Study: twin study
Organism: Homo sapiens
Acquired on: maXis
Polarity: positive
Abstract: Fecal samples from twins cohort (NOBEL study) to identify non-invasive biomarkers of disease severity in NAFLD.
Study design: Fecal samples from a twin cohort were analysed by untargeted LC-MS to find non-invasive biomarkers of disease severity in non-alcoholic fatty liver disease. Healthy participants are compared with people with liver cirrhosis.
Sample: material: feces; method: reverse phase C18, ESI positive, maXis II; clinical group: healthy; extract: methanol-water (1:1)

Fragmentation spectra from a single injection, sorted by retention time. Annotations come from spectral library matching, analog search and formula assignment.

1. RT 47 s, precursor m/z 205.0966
118.0641,5 [C8H8N+ loss of C3H5NO2] 146.0597,10 [C9H8NO+ loss of C2H5NO]
159.0904,4 [C10H11N2+ loss of CH2O2] 188.0703,100 [C11H10NO2+ loss of NH3]
189.0726,11 205.0971,10 [C11H13N2O2+ (precursor)]
Annotation: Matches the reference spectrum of Tryptophan. Formula C11H12N2O2, ion [M+H]+, structure NC(Cc1c[nH]c2ccccc12)C(=O)O. The isomer O=C(O)CNCc1c[nH]c2ccccc12 fits about as well. Class: Indoles and derivatives.

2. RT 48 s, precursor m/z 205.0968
118.0634,7 144.0800,4 [C10H10N+ loss of CH3NO2]
146.0587,13 [C9H8NO+ loss of C2H5NO] 159.0917,5 [C10H11N2+ loss of CH2O2]
188.0701,100 [C11H10NO2+ loss of NH3] 189.0736,10
205.0974,9 [C11H13N2O2+ (precursor)]
Annotation: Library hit: Tryptophan; C11H12N2O2; [M+H]+; NC(Cc1c[nH]c2ccccc12)C(=O)O. Could also be O=C(O)CNCc1c[nH]c2ccccc12. (Organoheterocyclic compounds > Indoles and derivatives)

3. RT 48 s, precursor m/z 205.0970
118.0636,7 [C8H8N+ loss of C3H5NO2] 143.0720,4
144.0790,6 [C10H10N+ loss of CH3NO2] 146.0592,19 [C9H8NO+ loss of C2H5NO]
159.0902,6 [C10H11N2+ loss of CH2O2] 188.0703,100 [C11H10NO2+ loss of NH3]
189.0728,10 205.0957,6 [C11H13N2O2+ (precursor)]
Annotation: [M+H]+ of Tryptophan (C11H12N2O2); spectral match. NC(Cc1c[nH]c2ccccc12)C(=O)O Ambiguous: O=C(O)CNCc1c[nH]c2ccccc12 fits too. Compound class: Organoheterocyclic compounds / Indoles and derivatives.

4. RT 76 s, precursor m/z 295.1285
86.0968,25 [C5H12N+] 107.0494,9 [C7H7O+]
108.0457,14 120.0799,82 [C8H10N+]
121.0829,11 136.0742,13 [C8H10NO+]
155.0304,9 162.1271,14 [C11H16N+]
166.0867,100 [C9H12NO2+] 167.0897,16
167.9706,8 174.0603,13
191.1244,9 197.9339,8
201.0312,12 203.0687,12 [C12H11O3+ loss of C2H8N2O2]
221.0556,9 [C10H9N2O4+ loss of C4H10O] 224.0234,10
233.0332,9 248.1290,9
257.2469,22 262.0789,11
278.1133,14 278.1365,13
283.1734,10 287.2022,11
293.2069,11 295.1255,66 [C14H19N2O5+ (precursor)]
Annotation: Ion C14H19N2O5+, likely [M+H]+ of C14H18N2O5; structure open. Class: Carboxylic acids and derivatives.
Structure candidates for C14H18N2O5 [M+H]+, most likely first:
  Glutamylphenylalanine, NC(CCC(=O)NC(Cc1ccccc1)C(=O)O)C(=O)O 0.36
  CC(=O)NC(CO)C(=O)NC(Cc1ccccc1)C(=O)O 0.07
  Gaburedin A, O=C(O)CCCNC(=O)NC(Cc1ccccc1)C(=O)O 0.04
  none of these 0.53

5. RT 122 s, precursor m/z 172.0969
82.9800,7 102.9411,7
105.0724,9 109.0278,8 [C6H5O2+ loss of C2H9NO]
113.0325,14 126.0905,92 [C7H12NO+ loss of CH2O2]
127.0926,8 127.9004,4
130.9956,12 131.9739,8
146.9972,7 156.0955,13
168.0722,8 168.9781,8
172.0946,100 [C8H14NO3+ (precursor)]
Annotation: Ion C8H14NO3+, likely [M+H]+ of C8H13NO3; structure open.
Structure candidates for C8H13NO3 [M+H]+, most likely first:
  Levetiracetam acid, CCC(C(=O)O)N1CCCC1=O 0.30
  none of these 0.70

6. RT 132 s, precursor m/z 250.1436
83.0474,3 110.0212,4
118.0847,3 [C5H12NO2+] 126.1131,4
132.0798,5 [C9H10N+] 136.9026,3
142.0795,4 144.0780,4
145.0839,3 146.0708,5 [C10H10O+•]
147.1282,4 169.1107,5
169.1342,5 172.1112,25 [C12H14N+ loss of C2H6O3]
173.1213,6 174.0900,4 [C11H12NO+ loss of C3H8O2]
176.0536,4 178.0868,4 [C10H12NO2+ loss of C4H8O]
181.1158,5 190.1216,41 [C12H16NO+ loss of C2H4O2]
191.1189,4 196.1330,7 [C11H18NO2+ loss of C3H2O]
208.1294,6 212.1274,4 [C11H18NO3+ loss of C3H2]
227.1260,3 232.1364,11
233.1215,7 250.1448,100 [C14H20NO3+ (precursor)]
Annotation: The ion is C14H20NO3+.

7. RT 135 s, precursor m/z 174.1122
86.0953,89 [C5H12N+ loss of C3H4O3] 87.1010,5
128.1060,100 [C7H14NO+ loss of CH2O2] 132.1010,43 [C6H14NO2+ loss of C2H2O]
156.1053,9 174.1114,8 [C8H16NO3+ (precursor)]
Annotation: N-acetyl-l-leucine, C8H15NO3, [M+H]+, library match (level 2). SMILES CC(=O)NC(CC(C)C)C(=O)O The spectrum does not separate it from N-Acetyl-D-allo-isoleucine (CCC(C)C(NC(C)=O)C(=O)O). Belongs to Organic acids and derivatives / Carboxylic acids and derivatives.

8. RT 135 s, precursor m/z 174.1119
86.0951,87 [C5H12N+ loss of C3H4O3] 128.1058,100 [C7H14NO+ loss of CH2O2]
129.1133,6 132.1019,47 [C6H14NO2+ loss of C2H2O]
156.1012,15 [C8H14NO2+ loss of H2O] 157.1007,4
174.1100,18 [C8H16NO3+ (precursor)]
Annotation: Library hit: N-acetyl-l-leucine; C8H15NO3; [M+H]+; CC(=O)NC(CC(C)C)C(=O)O. Stereochemistry is not determined. Belongs to Organic acids and derivatives > Carboxylic acids and derivatives.

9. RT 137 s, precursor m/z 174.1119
86.0958,71 [C5H12N+ loss of C3H4O3] 128.1061,100 [C7H14NO+ loss of CH2O2]
129.1111,7 132.1011,42 [C6H14NO2+ loss of C2H2O]
156.1029,7 174.1111,22 [C8H16NO3+ (precursor)]
Annotation: Putatively N-acetyl-l-leucine (C8H15NO3, [M+H]+): CC(=O)NC(CC(C)C)C(=O)O Could also be N-Acetyl-D-allo-isoleucine (CCC(C)C(NC(C)=O)C(=O)O). Compound class: Organic acids and derivatives / Carboxylic acids and derivatives.

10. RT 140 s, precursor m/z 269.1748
81.0686,4 [C6H9+] 93.0678,2
95.0835,3 105.0690,3 [C8H9+]
107.0863,2 119.0849,3 [C9H11+]
133.1011,4 [C10H13+] 135.0785,3
149.1277,2 159.1160,3 [C12H15+]
163.1488,3 173.1294,3
175.1103,6 [C12H15O+ loss of C3H10O3] 179.1063,5 [C11H15O2+ loss of C4H10O2]
187.1498,3 189.1352,2
191.1413,8 [C13H19O+ loss of C2H6O3] 193.1219,12 [C12H17O2+ loss of C3H8O2]
195.1422,3 203.1421,3 [C14H19O+ loss of CH6O3]
205.1591,7 [C14H21O+ loss of CH2O2 + H2O] 207.1376,4 [C13H19O2+ loss of C2H6O2]
215.1421,6 [C15H19O+ loss of 3 H2O] 233.1541,22 [C15H21O2+ loss of 2 H2O]
234.1516,3 251.1628,20 [C15H23O3+ loss of H2O]
267.1211,2 269.1742,100 [C15H25O4+ (precursor)]
Annotation: Ion C15H25O4+, likely [M+H]+ of C15H24O4; structure open.
Structure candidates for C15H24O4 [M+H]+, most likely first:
  Deoxydihydro-artemisinin, CC1CCC2C(C)C(O)OC3OC4(C)CCC1C32O4 0.10
  CC1CCC2C(C)COC3OC4(C)CCC1C32OO4 0.03
  none of these 0.87

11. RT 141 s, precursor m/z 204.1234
84.0800,12 [C5H10N+] 86.0951,87 [C5H12N+]
87.0934,10 93.0668,8
113.0468,8 117.0428,12
117.0719,5 132.1016,16 [C6H14NO2+ loss of C3H4O2]
134.0974,6 143.0490,7
145.0559,14 158.1161,100 [C8H16NO2+ loss of CH2O2]
159.1242,17 161.9936,7
163.0688,10 169.1201,8
181.0721,11 182.1244,14
184.8183,5 186.1015,8
Annotation: The ion is C9H18NO4+. Class: Carboxylic acids and derivatives.

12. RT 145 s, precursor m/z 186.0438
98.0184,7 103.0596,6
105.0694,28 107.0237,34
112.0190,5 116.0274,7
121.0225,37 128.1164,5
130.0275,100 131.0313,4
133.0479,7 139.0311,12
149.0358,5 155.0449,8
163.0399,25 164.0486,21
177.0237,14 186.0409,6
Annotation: Unknown.

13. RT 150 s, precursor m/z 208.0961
120.0800,100 [C8H10N+ phenylalanine immonium] 121.0838,10
162.0913,24 [C10H12NO+ loss of CH2O2] 166.0858,40 [C9H12NO2+ loss of C2H2O]
Annotation: Putatively N-acetylphenylalanine (C11H13NO3, [M+H]+): CC(=O)NC(Cc1ccccc1)C(=O)O. Compound class: Carboxylic acids and derivatives.

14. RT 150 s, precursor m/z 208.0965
120.0800,100 [C8H10N+ phenylalanine immonium] 121.0839,10
148.0760,9 162.0896,32 [C10H12NO+ loss of CH2O2]
166.0854,92 [C9H12NO2+ loss of C2H2O] 167.0899,11
190.0882,6 208.0967,16 [C11H14NO3+ (precursor)]
Annotation: Neutral formula C11H13NO3 ([M+H]+); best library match N-acetylphenylalanine, SMILES CC(=O)NC(Cc1ccccc1)C(=O)O. Compound class: Organic acids and derivatives / Carboxylic acids and derivatives.

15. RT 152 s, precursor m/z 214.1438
83.0844,38 [C6H11+] 126.0899,100 [C7H12NO+ loss of C4H8O2]
127.0951,6 196.1316,29 [C11H18NO2+ loss of H2O]
214.1434,49 [C11H20NO3+ (precursor)]
Annotation: The ion is C11H20NO3+.

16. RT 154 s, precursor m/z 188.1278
86.0957,100 [C5H12N+] 132.1011,44 [C6H14NO2+ loss of C3H4O]
142.1219,60 [C8H16NO+ loss of CH2O2]
Annotation: Ion C9H18NO3+, likely [M+H]+ of C9H17NO3; structure open. Class: Carboxylic acids and derivatives.
Structure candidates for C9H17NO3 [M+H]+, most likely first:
  4-methyl-2-(propanoylamino)pentanoic acid, CCC(=O)NC(CC(C)C)C(=O)O 0.21
  none of these 0.79

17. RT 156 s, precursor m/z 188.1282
86.0956,100 [C5H12N+] 87.0995,9
132.1010,53 [C6H14NO2+ loss of C3H4O] 133.1041,8
142.1224,39 [C8H16NO+ loss of CH2O2] 143.1272,5
170.1163,5 [C9H16NO2+ loss of H2O]
Annotation: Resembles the [M+H]+ spectrum of N-acetyl-l-leucine (CC(=O)NC(CC(C)C)C(=O)O, m/z 174.1125); the precursor differs by +CH2. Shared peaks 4, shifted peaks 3. Formula C9H17NO3, [M+H]+. Suggests one more CH2 (methylated form or homolog).

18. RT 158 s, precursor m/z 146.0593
91.0535,10 [C7H7+ loss of C2HNO] 117.0566,8 [C8H7N+•]
118.0639,82 [C8H8N+ loss of CO] 119.0689,4
146.0590,100 [C9H8NO+ (precursor)]
Annotation: The ion is C9H8NO+.

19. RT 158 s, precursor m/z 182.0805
136.0748,86 [C8H10NO+ loss of CH2O2] 137.0802,6
164.0691,100 [C9H10NO2+ loss of H2O] 165.0719,18
182.0801,9 [C9H12NO3+ (precursor)]
Annotation: Ion C9H12NO3+, likely [M+H]+ of C9H11NO3; structure open.

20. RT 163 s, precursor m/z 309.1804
83.0846,31 [C6H11+] 95.0853,13 [C7H11+]
121.0548,9 126.0896,100 [C7H12NO+]
127.0929,11 138.0909,48 [C8H12NO+]
143.0857,7 [C11H11+] 150.0574,9
153.0419,7 162.0871,7
166.0863,100 [C9H12NO2+] 167.0881,21
177.0611,7 184.0972,25 [C9H14NO3+]
185.0979,17 209.1456,7
216.0312,9 216.1629,9
238.0568,7 249.0980,7
251.1699,12 266.1459,8
271.1010,7 272.0796,9
291.1688,48 [C16H23N2O3+ loss of H2O] 292.1715,19
307.1449,9 309.1768,10 [C16H25N2O4+ (precursor)]
Annotation: The ion is C16H25N2O4+.

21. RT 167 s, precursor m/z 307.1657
97.0636,9 [C6H9O+] 108.0438,8 [C6H6NO+]
122.0603,44 [C7H8NO+] 123.0636,8
126.0915,19 [C7H12NO+] 136.0736,23
138.0902,44 [C8H12NO+] 140.1061,6 [C8H14NO+]
145.0859,7 [C7H13O3+] 150.0536,47 [C8H8NO2+]
159.0945,6 160.0759,21 [C10H10NO+]
164.0702,8 [C9H10NO2+] 202.0866,6 [C12H12NO2+]
202.1233,11 215.0919,6
216.1382,14 [C14H18NO+ loss of C2H5NO3] 230.1162,8 [C14H16NO2+ loss of C2H7NO2]
244.1298,15 245.1468,6
262.1381,12 272.1339,7
289.1536,100 [C16H21N2O3+ loss of H2O] 290.1355,10 [C16H20NO4+ loss of NH3]
290.1483,11 291.1457,12 [C16H21NO4+•]
298.1828,7 307.1623,15 [C16H23N2O4+ (precursor)]
Annotation: The ion is C16H23N2O4+.

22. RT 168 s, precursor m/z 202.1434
86.0958,58 [C5H12N+] 107.0849,5 [C8H11+ loss of C2H9NO3]
118.0851,16 [C5H12NO2+ loss of C5H8O] 132.1016,100 [C6H14NO2+ loss of C4H6O]
156.1361,11 202.1413,8 [C10H20NO3+ (precursor)]
Annotation: Ion C10H20NO3+, likely [M+H]+ of C10H19NO3; structure open. Class: Carboxylic acids and derivatives.
